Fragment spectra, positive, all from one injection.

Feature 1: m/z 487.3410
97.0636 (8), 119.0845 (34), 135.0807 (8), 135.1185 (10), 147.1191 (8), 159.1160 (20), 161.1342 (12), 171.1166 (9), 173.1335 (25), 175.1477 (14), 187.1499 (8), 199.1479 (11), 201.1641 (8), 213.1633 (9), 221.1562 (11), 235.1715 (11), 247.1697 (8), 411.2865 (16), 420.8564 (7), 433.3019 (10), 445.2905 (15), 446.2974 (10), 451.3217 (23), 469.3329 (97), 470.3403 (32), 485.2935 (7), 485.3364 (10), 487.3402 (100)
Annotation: The ion is C30H47O5+. RT 6.1 min.
Assigned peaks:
- 135.0807: C9H11O+
- 171.1166: C13H15+
- 173.1335: C13H17+
- 175.1477: C13H19+
- 199.1479: C15H19+
- 201.1641: C15H21+
- 213.1633: C16H21+
- 247.1697: C16H23O2+
- 451.3217: C30H43O3+ (2 H2O lost)
- 469.3329: C30H45O4+ (H2O lost)
- 470.3403: C30H46O4+•

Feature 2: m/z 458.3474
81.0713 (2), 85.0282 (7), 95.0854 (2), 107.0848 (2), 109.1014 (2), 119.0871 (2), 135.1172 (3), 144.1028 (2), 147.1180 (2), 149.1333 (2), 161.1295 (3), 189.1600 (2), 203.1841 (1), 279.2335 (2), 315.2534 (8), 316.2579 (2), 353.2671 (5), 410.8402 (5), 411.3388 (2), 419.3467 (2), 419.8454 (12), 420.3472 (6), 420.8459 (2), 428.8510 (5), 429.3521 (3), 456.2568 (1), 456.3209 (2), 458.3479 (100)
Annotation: [M+H]+ of CAR 18:1;O2, C25H47NO6 (rule-based lipid annotation). RT 6.0 min.
Assigned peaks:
- 85.0282: C4H5O2+
- 95.0854: C7H11+
- 107.0848: C8H11+
- 109.1014: C8H13+
- 135.1172: C10H15+
- 144.1028: C7H14NO2+
- 149.1333: C11H17+
- 315.2534: C18H35O4+ (C7H13NO2 lost)
- 458.3479: C25H48NO6+ precursor

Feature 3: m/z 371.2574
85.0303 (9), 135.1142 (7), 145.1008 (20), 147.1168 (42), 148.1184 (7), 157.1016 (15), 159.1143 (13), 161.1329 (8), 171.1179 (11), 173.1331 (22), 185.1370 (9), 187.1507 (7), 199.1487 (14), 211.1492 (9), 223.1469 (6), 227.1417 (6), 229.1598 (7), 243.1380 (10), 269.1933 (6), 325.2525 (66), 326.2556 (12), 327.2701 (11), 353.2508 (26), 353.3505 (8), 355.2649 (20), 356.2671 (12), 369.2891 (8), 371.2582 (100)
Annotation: The ion is C24H35O3+. RT 6.0 min.
Assigned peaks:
- 145.1008: C11H13+
- 147.1168: C11H15+
- 157.1016: C12H13+
- 161.1329: C12H17+
- 171.1179: C13H15+
- 173.1331: C13H17+ (C11H18O3 lost)
- 199.1487: C15H19+ (C9H16O3 lost)
- 211.1492: C16H19+ (C8H16O3 lost)
- 229.1598: C16H21O+ (C8H14O2 lost)
- 243.1380: C16H19O2+ (C8H16O lost)
- 325.2525: C23H33O+ (CH2O2 lost)
- 327.2701: C23H35O+ (CO2 lost)
- 371.2582: C24H35O3+ precursor

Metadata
Species: Mus musculus
Mass spectrometer: maXis
Treatment: Streptococcus with saline
Material: cecum
Study: CalTech murine model autism study
MassIVE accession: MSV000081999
